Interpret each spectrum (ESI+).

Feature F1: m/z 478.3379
**TOP (over 60%)** 230.190
**HIGH (25 to 60%)** 132.081 / 216.174 / 478.337 [C24H48NO8+ precursor]
**MID (5 to 25%)** 92.050 [C6H6N+] / 93.057 / 106.065 [C7H8N+] / 118.065 [C8H8N+] / 130.065 / 146.097 / 202.159 / 231.194 / 316.286 [C18H38NO3+] / 459.374
What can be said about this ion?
Likely formula C24H47NO8 ([M+H]+, ion C24H48NO8+). Elutes at 7.8 min.

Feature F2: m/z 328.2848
**TOP (over 60%)** 230.191 / 328.285 [C19H38NO3+ precursor]
**HIGH (25 to 60%)** 74.060 [C3H8NO+] / 106.065 [C7H8N+] / 132.081
**MID (5 to 25%)** 92.050 [C6H6N+] / 93.057 / 117.058 / 118.065 [C8H8N+] / 130.066 / 146.097 / 202.160 / 216.175 / 231.194
Identity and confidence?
Tentative composition C19H38NO3+. Elutes at 8.8 min.

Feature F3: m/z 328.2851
**TOP (over 60%)** 328.284 [C19H38NO3+ precursor]
**HIGH (25 to 60%)** 74.060 [C3H8NO+] / 230.190
**MID (5 to 25%)** 92.050 [C6H6N+] / 93.057 / 106.065 [C7H8N+] / 117.058 / 118.065 [C8H8N+] / 130.065 / 132.081 / 146.096 / 216.175 / 310.274 [C19H36NO2+ (loss of H2O)] / 312.289
What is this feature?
Tentative composition C19H38NO3+. Elutes at 8.7 min.

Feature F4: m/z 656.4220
**TOP (over 60%)** 656.421 [C31H62NO13+ precursor]
**HIGH (25 to 60%)** 332.316 [C19H42NO3+] / 654.404
**MID (5 to 25%)** 74.060 [C3H8NO+] / 85.029 [C4H5O2+] / 91.039 [C3H7O3+] / 97.029 [C5H5O2+] / 224.113 [C8H18NO6+] / 296.295 [C19H38NO+] / 314.306 [C19H40NO2+] / 330.300 [C19H40NO3+] / 333.320 / 653.392
**LOW (up to 5%)** 102.055 [C4H8NO2+]
Identity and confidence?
Likely formula C31H61NO13 ([M+H]+, ion C31H62NO13+). Elutes at 8.1 min.

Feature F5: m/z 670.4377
**TOP (over 60%)** 670.437 [C32H64NO13+ precursor]
**HIGH (25 to 60%)** 346.332 [C20H44NO3+]
**MID (5 to 25%)** 85.029 [C4H5O2+] / 91.039 [C3H7O3+] / 97.029 [C5H5O2+] / 224.113 [C8H18NO6+] / 310.311 [C20H40NO+] / 316.285 [C18H38NO3+] / 328.322 [C20H42NO2+] / 344.316 [C20H42NO3+] / 347.335 / 508.384 [C26H54NO8+] / 667.409 / 668.421
Which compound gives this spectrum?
Likely formula C32H63NO13 ([M+H]+, ion C32H64NO13+). Elutes at 8.3 min.

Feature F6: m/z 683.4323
**TOP (over 60%)** 683.432 [C32H63N2O13+ precursor]
**HIGH (25 to 60%)** 126.055 [C6H8NO2+] / 138.055 [C7H8NO2+] / 318.300 [C18H40NO3+]
**MID (5 to 25%)** 84.045 [C4H6NO+] / 144.066 / 168.066 [C8H10NO3+] / 186.076 [C8H12NO4+] / 204.087 [C8H14NO5+] / 282.279 [C18H36NO+] / 300.290 [C18H38NO2+] / 407.328 / 425.338 / 681.417
Identity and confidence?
Likely formula C32H62N2O13 ([M+H]+, ion C32H63N2O13+). Elutes at 7.9 min.

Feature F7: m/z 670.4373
**TOP (over 60%)** 670.438 [C32H64NO13+ precursor]
**HIGH (25 to 60%)** 346.332 [C20H44NO3+]
**MID (5 to 25%)** 74.061 [C3H8NO+] / 85.029 [C4H5O2+] / 97.029 [C5H5O2+] / 127.039 [C6H7O3+] / 224.113 [C8H18NO6+] / 310.311 [C20H40NO+] / 328.321 [C20H42NO2+] / 344.316 [C20H42NO3+] / 347.335 / 508.385 [C26H54NO8+] / 668.421
**LOW (up to 5%)** 91.039 [C3H7O3+]
Identity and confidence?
Likely formula C32H63NO13 ([M+H]+, ion C32H64NO13+). Elutes at 8.3 min.

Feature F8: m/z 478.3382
**TOP (over 60%)** 230.190 / 478.338 [C24H48NO8+ precursor]
**HIGH (25 to 60%)** 216.175 / 316.285 [C18H38NO3+] / 318.301 [C18H40NO3+]
**MID (5 to 25%)** 92.050 [C6H6N+] / 93.057 / 106.065 [C7H8N+] / 120.081 / 130.065 / 132.081 / 146.096 / 202.159 / 231.194
Best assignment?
Likely formula C24H47NO8 ([M+H]+, ion C24H48NO8+). Elutes at 8.1 min.

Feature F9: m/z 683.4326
**TOP (over 60%)** 683.432 [C32H63N2O13+ precursor]
**HIGH (25 to 60%)** 126.055 [C6H8NO2+] / 138.055 [C7H8NO2+] / 318.300 [C18H40NO3+]
**MID (5 to 25%)** 144.065 / 168.065 [C8H10NO3+] / 186.076 [C8H12NO4+] / 204.087 [C8H14NO5+] / 282.279 [C18H36NO+] / 300.290 [C18H38NO2+] / 319.303 / 407.327 / 425.337 / 681.416
Identity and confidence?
Likely formula C32H62N2O13 ([M+H]+, ion C32H63N2O13+). Elutes at 7.9 min.

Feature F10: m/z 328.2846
**TOP (over 60%)** 328.284 [C19H38NO3+ precursor]
**HIGH (25 to 60%)** 74.060 [C3H8NO+] / 230.190
**MID (5 to 25%)** 92.050 [C6H6N+] / 93.058 / 106.065 [C7H8N+] / 117.058 / 118.065 [C8H8N+] / 130.065 / 132.081 / 202.159 / 216.174 / 231.193 / 310.274 [C19H36NO2+ (loss of H2O)]
What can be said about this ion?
Tentative composition C19H38NO3+. Elutes at 8.8 min.

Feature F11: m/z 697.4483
**TOP (over 60%)** 697.448 [C33H65N2O13+ precursor]
**HIGH (25 to 60%)** 126.055 [C6H8NO2+] / 138.055 [C7H8NO2+] / 168.066 [C8H10NO3+] / 332.317 [C19H42NO3+]
**MID (5 to 25%)** 84.045 [C4H6NO+] / 144.066 / 186.076 [C8H12NO4+] / 204.087 [C8H14NO5+] / 296.295 [C19H38NO+] / 314.306 [C19H40NO2+] / 421.344 / 439.353 / 695.431
Annotation?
Ion formula C33H65N2O13+; adduct and structure open. Another ion of the same compound would help confirm this. Elutes at 8.1 min.

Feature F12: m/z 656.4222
**TOP (over 60%)** 656.421 [C31H62NO13+ precursor]
**HIGH (25 to 60%)** 332.316 [C19H42NO3+] / 654.405
**MID (5 to 25%)** 74.060 [C3H8NO+] / 85.029 [C4H5O2+] / 91.040 [C3H7O3+] / 97.029 [C5H5O2+] / 224.113 [C8H18NO6+] / 296.295 [C19H38NO+] / 314.306 [C19H40NO2+] / 330.301 [C19H40NO3+] / 333.320 / 494.368 [C25H52NO8+] / 653.394
Best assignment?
Likely formula C31H61NO13 ([M+H]+, ion C31H62NO13+). Elutes at 8.1 min.

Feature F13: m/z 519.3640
**TOP (over 60%)** 316.285 [C18H38NO3+] / 519.364 [C26H51N2O8+ precursor]
**HIGH (25 to 60%)** 126.055 [C6H8NO2+] / 138.055 [C7H8NO2+] / 230.190
**MID (5 to 25%)** 84.045 [C4H6NO+] / 132.081 / 143.118 [C7H15N2O+] / 144.066 / 203.081 [C11H11N2O2+] / 204.087 [C8H14NO5+] / 216.174 / 317.288 / 501.352 [C26H49N2O7+ (loss of H2O)]
What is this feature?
Ion formula C26H51N2O8+; adduct and structure open. Another ion of the same compound would help confirm this. Elutes at 8.0 min.

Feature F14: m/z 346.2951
**TOP (over 60%)** 230.190
**HIGH (25 to 60%)** 106.065 [C7H8N+] / 132.081 / 216.175 / 346.295 [C19H40NO4+ precursor]
**MID (5 to 25%)** 92.050 [C6H6N+] / 93.057 / 117.057 / 118.065 [C8H8N+] / 120.081 / 130.065 / 146.096 / 202.159 / 231.194
Annotation?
Formula C19H39NO4 ([M+H]+), rings plus double bonds: 1. No structure assigned. Elutes at 7.6 min.

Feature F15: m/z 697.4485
**TOP (over 60%)** 697.448 [C33H65N2O13+ precursor]
**HIGH (25 to 60%)** 126.055 [C6H8NO2+] / 138.055 [C7H8NO2+] / 332.316 [C19H42NO3+]
**MID (5 to 25%)** 144.066 / 168.065 [C8H10NO3+] / 186.076 [C8H12NO4+] / 204.087 [C8H14NO5+] / 296.294 [C19H38NO+] / 314.305 [C19H40NO2+] / 421.343 / 439.353 / 694.420 / 695.431
Best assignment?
Ion formula C33H65N2O13+; adduct and structure open. Another ion of the same compound would help confirm this. Elutes at 8.1 min.

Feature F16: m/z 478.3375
**TOP (over 60%)** 478.337 [C24H48NO8+ precursor]
**HIGH (25 to 60%)** 316.285 [C18H38NO3+]
**MID (5 to 25%)** 230.190 / 280.263 [C18H34NO+] / 317.288
**LOW (up to 5%)** 85.029 [C4H5O2+] / 92.050 [C6H6N+] / 106.065 [C7H8N+] / 132.081 / 146.096 / 202.160 / 216.174 / 262.254 [C18H32N+] / 298.275 [C18H36NO2+]
Best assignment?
Likely formula C24H47NO8 ([M+H]+, ion C24H48NO8+). Elutes at 7.9 min.

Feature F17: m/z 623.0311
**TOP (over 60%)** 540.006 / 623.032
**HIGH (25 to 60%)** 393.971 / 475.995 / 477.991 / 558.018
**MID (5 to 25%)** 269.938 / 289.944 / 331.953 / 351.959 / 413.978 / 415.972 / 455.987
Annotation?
Not annotated. Elutes at 10.5 min.

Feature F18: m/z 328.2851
**TOP (over 60%)** 328.284 [C19H38NO3+ precursor]
**HIGH (25 to 60%)** 74.060 [C3H8NO+] / 230.190
**MID (5 to 25%)** 92.050 [C6H6N+] / 93.058 / 106.065 [C7H8N+] / 117.058 / 118.065 [C8H8N+] / 130.065 / 132.081 / 202.159 / 216.175 / 231.193 / 310.274 [C19H36NO2+ (loss of H2O)]
Annotation?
Tentative composition C19H38NO3+. Elutes at 8.7 min.

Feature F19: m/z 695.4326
**TOP (over 60%)** 695.432 [C33H63N2O13+ precursor]
**HIGH (25 to 60%)** 126.055 [C6H8NO2+] / 138.055 [C7H8NO2+] / 168.066 [C8H10NO3+] / 186.076 [C8H12NO4+] / 204.087 [C8H14NO5+] / 330.301 [C19H40NO3+] / 693.417
**MID (5 to 25%)** 84.045 [C4H6NO+] / 144.066 / 294.279 [C19H36NO+] / 312.291 [C19H38NO2+] / 331.302 / 366.139 [C14H24NO10+]
What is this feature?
Ion formula C33H63N2O13+; adduct and structure open. Another ion of the same compound would help confirm this. Elutes at 8.0 min.

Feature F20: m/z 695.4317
**TOP (over 60%)** 695.433 [C33H63N2O13+ precursor]
**HIGH (25 to 60%)** 126.055 [C6H8NO2+] / 138.055 [C7H8NO2+] / 330.301 [C19H40NO3+]
**MID (5 to 25%)** 144.066 / 168.066 [C8H10NO3+] / 186.077 [C8H12NO4+] / 204.087 [C8H14NO5+] / 230.190 / 294.279 [C19H36NO+] / 312.291 [C19H38NO2+] / 331.304 / 437.339
**LOW (up to 5%)** 419.327
Identity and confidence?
Ion formula C33H63N2O13+; adduct and structure open. Another ion of the same compound would help confirm this. Elutes at 8.0 min.

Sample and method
Source: Xestospongia (sponge)
Extract: dichloromethane-methanol (1:1)
Material: frozen sponge tissue
Method: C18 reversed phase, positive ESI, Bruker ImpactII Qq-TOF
Setting: Solomon Islands
Project: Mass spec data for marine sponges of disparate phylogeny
